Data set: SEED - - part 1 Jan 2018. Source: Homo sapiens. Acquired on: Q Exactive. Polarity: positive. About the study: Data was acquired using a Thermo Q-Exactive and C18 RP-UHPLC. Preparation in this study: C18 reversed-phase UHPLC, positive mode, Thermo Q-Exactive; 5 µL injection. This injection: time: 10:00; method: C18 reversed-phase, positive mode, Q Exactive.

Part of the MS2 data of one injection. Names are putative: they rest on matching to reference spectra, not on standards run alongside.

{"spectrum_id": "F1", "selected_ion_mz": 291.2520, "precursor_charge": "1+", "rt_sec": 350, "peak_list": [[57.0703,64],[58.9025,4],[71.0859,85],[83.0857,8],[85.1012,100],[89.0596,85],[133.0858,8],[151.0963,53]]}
Ion formula C16H35O4+; adduct and structure open. Class: Organooxygen compounds.
Annotated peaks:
  m/z 151.0963 C6H15O4+
  m/z 85.1012 C6H13+
  m/z 83.0857 C6H11+
  m/z 71.0859 C5H11+
  m/z 57.0703 C4H9+

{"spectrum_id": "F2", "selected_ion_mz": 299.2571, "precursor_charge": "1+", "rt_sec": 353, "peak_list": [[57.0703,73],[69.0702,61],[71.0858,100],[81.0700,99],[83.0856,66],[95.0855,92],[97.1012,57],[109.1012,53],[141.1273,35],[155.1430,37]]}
Likely formula C18H34O3 ([M+H]+, ion C18H35O3+). Class: Fatty Acyls.
Structure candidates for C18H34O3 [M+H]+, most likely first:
  9-Oxooctadecanoic acid, CCCCCCCCCC(=O)CCCCCCCC(=O)O 0.46
  10-Oxooctadecanoic acid, CCCCCCCCC(=O)CCCCCCCCC(=O)O 0.05
  FA 18:1+1O, CCCCCCCCC1OC1CCCCCCCC(=O)O 0.04
  none of these 0.45
Annotated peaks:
  m/z 155.1430 C10H19O+
  m/z 141.1273 C9H17O+
  m/z 109.1012 C8H13+
  m/z 97.1012 C7H13+
  m/z 95.0855 C7H11+
  m/z 83.0856 C6H11+
  m/z 81.0700 C6H9+
  m/z 71.0858 C5H11+
  m/z 69.0702 C5H9+
  m/z 57.0703 C4H9+

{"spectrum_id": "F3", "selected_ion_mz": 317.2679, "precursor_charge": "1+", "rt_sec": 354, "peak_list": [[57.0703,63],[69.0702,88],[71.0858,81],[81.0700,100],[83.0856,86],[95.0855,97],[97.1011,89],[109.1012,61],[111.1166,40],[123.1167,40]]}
C18H36O4, [M+H]+: 9,10-Dihydroxystearic acid or an isomer (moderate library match). CCCCCCCCC(O)C(O)CCCCCCCC(=O)O Branching and double-bond position are not determined by this spectrum. Compound class: Lipids and lipid-like molecules > Fatty Acyls.
Annotated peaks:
  m/z 109.1012 C8H13+
  m/z 97.1011 C7H13+
  m/z 95.0855 C7H11+
  m/z 83.0856 C6H11+
  m/z 81.0700 C6H9+
  m/z 71.0858 C5H11+
  m/z 69.0702 C5H9+
  m/z 57.0703 C4H9+

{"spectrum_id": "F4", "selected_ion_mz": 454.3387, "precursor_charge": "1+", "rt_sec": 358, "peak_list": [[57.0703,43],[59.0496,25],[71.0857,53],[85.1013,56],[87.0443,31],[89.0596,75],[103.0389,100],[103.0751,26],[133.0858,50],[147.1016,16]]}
Likely formula C22H44O8 ([M+NH4]+, ion C22H48NO8+). Class: Carboxylic acids and derivatives.
Structure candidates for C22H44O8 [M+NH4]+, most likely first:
  CCCCCCCCCCOCCOCCOCCOCCOCCOCC(=O)O 0.24
  none of these 0.76
Annotated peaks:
  m/z 147.1016 C7H15O3+
  m/z 133.0858 C6H13O3+
  m/z 103.0751 C5H11O2+
  m/z 103.0389 C4H7O3+
  m/z 89.0596 C4H9O2+
  m/z 87.0443 C4H7O2+
  m/z 85.1013 C6H13+
  m/z 71.0857 C5H11+
  m/z 59.0496 C3H7O+
  m/z 57.0703 C4H9+

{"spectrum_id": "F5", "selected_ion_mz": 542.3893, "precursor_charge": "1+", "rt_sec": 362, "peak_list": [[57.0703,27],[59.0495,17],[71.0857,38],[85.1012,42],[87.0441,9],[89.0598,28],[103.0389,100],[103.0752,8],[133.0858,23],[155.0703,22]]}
Likely formula C26H52O10 ([M+NH4]+, ion C26H56NO10+). Class: Carboxylic acids and derivatives.
Structure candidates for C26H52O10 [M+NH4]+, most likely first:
  CCCCCCCCCCOCCOCCOCCOCCOCCOCCOCCOCC(=O)O 0.50
  CCCCCCOCCOCCOCCOCCOCCOCCOCCOCC(=O)OC(C)(C)C 0.18
  none of these 0.32
Annotated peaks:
  m/z 155.0703 C8H11O3+
  m/z 133.0858 C6H13O3+
  m/z 103.0752 C5H11O2+
  m/z 103.0389 C4H7O3+
  m/z 89.0598 C4H9O2+
  m/z 87.0441 C4H7O2+
  m/z 85.1012 C6H13+
  m/z 71.0857 C5H11+
  m/z 59.0495 C3H7O+
  m/z 57.0703 C4H9+

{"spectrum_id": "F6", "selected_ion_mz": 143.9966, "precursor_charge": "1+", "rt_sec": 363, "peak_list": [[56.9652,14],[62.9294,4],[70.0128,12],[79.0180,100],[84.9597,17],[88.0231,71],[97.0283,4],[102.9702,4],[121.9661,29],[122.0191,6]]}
No annotation.

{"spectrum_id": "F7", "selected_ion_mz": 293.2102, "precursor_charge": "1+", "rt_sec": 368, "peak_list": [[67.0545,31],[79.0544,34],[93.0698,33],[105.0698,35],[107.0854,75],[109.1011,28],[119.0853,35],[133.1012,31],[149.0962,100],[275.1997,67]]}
Ion formula C18H29O3+; adduct and structure open. Class: Fatty Acyls.
Annotated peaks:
  m/z 275.1997 C18H27O2+
  m/z 149.0962 C10H13O+
  m/z 133.1012 C10H13+
  m/z 119.0853 C9H11+
  m/z 109.1011 C8H13+
  m/z 107.0854 C8H11+
  m/z 105.0698 C8H9+
  m/z 93.0698 C7H9+
  m/z 79.0544 C6H7+
  m/z 67.0545 C5H7+

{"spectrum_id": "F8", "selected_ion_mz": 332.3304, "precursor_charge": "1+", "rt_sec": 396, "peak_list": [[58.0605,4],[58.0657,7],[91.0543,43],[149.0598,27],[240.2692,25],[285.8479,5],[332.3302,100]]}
Ion formula C23H42N+; adduct and structure open. Class: Benzene and substituted derivatives.
Annotated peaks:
  m/z 332.3302 C23H42N+ precursor
  m/z 240.2692 C16H34N+
  m/z 91.0543 C7H7+
  m/z 58.0657 C3H8N+

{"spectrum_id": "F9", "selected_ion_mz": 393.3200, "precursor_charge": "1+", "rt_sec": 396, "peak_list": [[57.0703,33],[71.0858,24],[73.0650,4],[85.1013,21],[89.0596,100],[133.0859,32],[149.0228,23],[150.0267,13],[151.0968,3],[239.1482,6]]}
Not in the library, but it fragments like Laureth-5 (CCCCCCCCCCCCOCCOCCOCCOCCOCCO) offset by -14.0157 = -CH2. That gives C21H44O6 ([M+H]+). Suggests one CH2 fewer (demethylated form or lower homolog). The scaffold is a hypothesis.
Annotated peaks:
  m/z 239.1482 C10H23O6+
  m/z 151.0968 C6H15O4+
  m/z 85.1013 C6H13+
  m/z 73.0650 C4H9O+
  m/z 71.0858 C5H11+
  m/z 57.0703 C4H9+

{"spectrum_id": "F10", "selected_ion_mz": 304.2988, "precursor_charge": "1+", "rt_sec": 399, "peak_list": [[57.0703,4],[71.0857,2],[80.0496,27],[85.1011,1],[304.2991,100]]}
Cetylpyridinium, CCCCCCCCCCCCCCCC[n+]1ccccc1 or a close isomer (C21H38N, [M]+). Class: Pyridines and derivatives.
Structure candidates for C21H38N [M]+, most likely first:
  Cetylpyridinium, CCCCCCCCCCCCCCCC[n+]1ccccc1 0.98
  none of these 0.02
Annotated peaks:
  m/z 304.2991 C21H38N+ precursor
  m/z 85.1011 C6H13+
  m/z 80.0496 C5H6N+
  m/z 71.0857 C5H11+
  m/z 57.0703 C4H9+

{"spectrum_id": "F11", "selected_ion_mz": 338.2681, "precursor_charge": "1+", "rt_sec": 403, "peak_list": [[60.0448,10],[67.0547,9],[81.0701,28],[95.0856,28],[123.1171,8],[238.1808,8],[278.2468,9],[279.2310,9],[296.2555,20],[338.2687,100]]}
Ion formula C20H36NO3+; adduct and structure open.
Annotated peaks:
  m/z 338.2687 C20H36NO3+ precursor
  m/z 279.2310 C18H31O2+
  m/z 278.2468 C18H32NO+
  m/z 238.1808 C14H24NO2+
  m/z 123.1171 C9H15+
  m/z 95.0856 C7H11+
  m/z 81.0701 C6H9+
  m/z 67.0547 C5H7+
  m/z 60.0448 C2H6NO+

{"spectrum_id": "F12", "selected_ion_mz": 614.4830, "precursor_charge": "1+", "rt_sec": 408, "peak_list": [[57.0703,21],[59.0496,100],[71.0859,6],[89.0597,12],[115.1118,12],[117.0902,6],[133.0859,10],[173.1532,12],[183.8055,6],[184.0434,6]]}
Likely formula C31H64O10 ([M+NH4]+, ion C31H68NO10+). Class: Organooxygen compounds.
Structure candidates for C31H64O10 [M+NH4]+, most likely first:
  CCCCOCC(C)OCC(C)OCC(C)OCC(C)OCC(C)OCC(C)OCC(C)OCC(C)OCC(C)O 0.46
  CCCCOC(C)COC(C)COC(C)COC(C)COC(C)COC(C)COC(C)COC(C)COC(C)CO 0.09
  none of these 0.45
Annotated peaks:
  m/z 173.1532 C10H21O2+
  m/z 133.0859 C6H13O3+
  m/z 117.0902 C6H13O2+
  m/z 115.1118 C7H15O+
  m/z 89.0597 C4H9O2+
  m/z 71.0859 C5H11+
  m/z 59.0496 C3H7O+
  m/z 57.0703 C4H9+

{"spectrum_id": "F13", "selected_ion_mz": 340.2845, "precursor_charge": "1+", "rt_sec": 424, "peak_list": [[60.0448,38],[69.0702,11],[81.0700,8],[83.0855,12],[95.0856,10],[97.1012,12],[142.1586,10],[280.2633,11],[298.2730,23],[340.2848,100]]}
Likely formula C20H37NO3 ([M+H]+, ion C20H38NO3+). Class: Fatty Acyls.
Annotated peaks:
  m/z 340.2848 C20H38NO3+ precursor
  m/z 298.2730 C18H36NO2+
  m/z 280.2633 C18H34NO+
  m/z 142.1586 C9H20N+
  m/z 97.1012 C7H13+
  m/z 95.0856 C7H11+
  m/z 83.0855 C6H11+
  m/z 81.0700 C6H9+
  m/z 69.0702 C5H9+
  m/z 60.0448 C2H6NO+

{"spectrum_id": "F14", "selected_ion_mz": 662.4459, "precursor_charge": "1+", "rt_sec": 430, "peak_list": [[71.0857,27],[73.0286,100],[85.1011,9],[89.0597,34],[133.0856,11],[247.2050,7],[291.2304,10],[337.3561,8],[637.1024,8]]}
Likely formula C34H60O11 ([M+NH4]+, ion C34H64NO11+). Class: Benzene and substituted derivatives.
Structure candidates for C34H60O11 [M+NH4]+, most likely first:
  CCCCCCCCCc1ccc(OCCOCCOCCOCCOCCOCCOCCOCCOCCOC=O)cc1 (in silico) 0.14
  CCCCCCCCCc1ccc(OCCOCCOCCOCCOCCOCCOCCOCCOCCC(=O)O)cc1 0.13
  CCCCCCCCCc1ccc(OCCOCCOCCOCCOCCOCCOCCOCCOCC(=O)OC)cc1 0.05
  none of these 0.68
Annotated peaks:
  m/z 291.2304 C19H31O2+
  m/z 247.2050 C17H27O+
  m/z 133.0856 C6H13O3+
  m/z 89.0597 C4H9O2+
  m/z 85.1011 C6H13+
  m/z 73.0286 C3H5O2+
  m/z 71.0857 C5H11+

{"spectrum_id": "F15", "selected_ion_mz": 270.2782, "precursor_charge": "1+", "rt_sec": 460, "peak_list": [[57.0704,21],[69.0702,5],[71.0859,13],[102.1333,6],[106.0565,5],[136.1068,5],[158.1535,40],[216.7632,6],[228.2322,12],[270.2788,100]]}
Likely formula C17H35NO ([M+H]+, ion C17H36NO+).
Structure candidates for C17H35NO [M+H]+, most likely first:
  N,N-bis(2-ethylhexyl)formamide, CCCCC(CC)CN(C=O)CC(CC)CCCC 0.28
  N,N-dioctylformamide, CCCCCCCCN(C=O)CCCCCCCC 0.06
  N-octylnonanamide, CCCCCCCCNC(=O)CCCCCCCC 0.04
  none of these 0.62
Annotated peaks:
  m/z 270.2788 C17H36NO+ precursor
  m/z 228.2322 C14H30NO+
  m/z 158.1535 C9H20NO+
  m/z 71.0859 C5H11+
  m/z 69.0702 C5H9+
  m/z 57.0704 C4H9+

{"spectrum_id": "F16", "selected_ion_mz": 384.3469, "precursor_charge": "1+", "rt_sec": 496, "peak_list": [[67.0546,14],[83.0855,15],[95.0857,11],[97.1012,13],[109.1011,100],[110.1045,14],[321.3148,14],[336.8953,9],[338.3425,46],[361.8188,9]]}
Likely formula C23H45NO3 ([M+H]+, ion C23H46NO3+).
Annotated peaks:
  m/z 338.3425 C22H44NO+
  m/z 321.3148 C22H41O+
  m/z 109.1011 C8H13+
  m/z 97.1012 C7H13+
  m/z 95.0857 C7H11+
  m/z 83.0855 C6H11+
  m/z 67.0546 C5H7+

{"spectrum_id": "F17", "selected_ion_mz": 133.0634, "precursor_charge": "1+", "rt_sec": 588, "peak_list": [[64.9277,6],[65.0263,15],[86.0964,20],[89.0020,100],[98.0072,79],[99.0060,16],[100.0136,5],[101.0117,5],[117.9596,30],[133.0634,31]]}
Unassigned.

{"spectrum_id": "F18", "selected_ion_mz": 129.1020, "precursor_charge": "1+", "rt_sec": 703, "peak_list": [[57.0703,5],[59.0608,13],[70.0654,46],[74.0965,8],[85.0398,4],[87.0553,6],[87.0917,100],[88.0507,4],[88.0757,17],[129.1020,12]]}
Likely formula C6H12N2O ([M+H]+, ion C6H13N2O+).
Structure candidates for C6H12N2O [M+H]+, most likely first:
  N-butanimidoylacetamide, CCCC(=N)NC(C)=O 0.11
  CCN=C(C)NC(C)=O (in silico) 0.03
  none of these 0.86
Annotated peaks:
  m/z 129.1020 C6H13N2O+ precursor
  m/z 88.0757 C4H10NO+
  m/z 87.0917 C4H11N2+
  m/z 87.0553 C3H7N2O+
  m/z 85.0398 C3H5N2O+
  m/z 74.0965 C4H12N+
  m/z 70.0654 C4H8N+
  m/z 59.0608 C2H7N2+
  m/z 57.0703 C4H9+

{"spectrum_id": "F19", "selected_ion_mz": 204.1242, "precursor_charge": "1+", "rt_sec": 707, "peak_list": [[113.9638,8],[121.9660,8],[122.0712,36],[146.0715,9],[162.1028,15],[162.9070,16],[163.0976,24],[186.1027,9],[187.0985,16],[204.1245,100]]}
Ion formula C10H14N5+; adduct and structure open.
Annotated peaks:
  m/z 204.1245 C10H14N5+ precursor
  m/z 187.0985 C10H11N4+
  m/z 163.0976 C8H11N4+
  m/z 162.1028 C9H12N3+
  m/z 146.0715 C8H8N3+
  m/z 122.0712 C6H8N3+
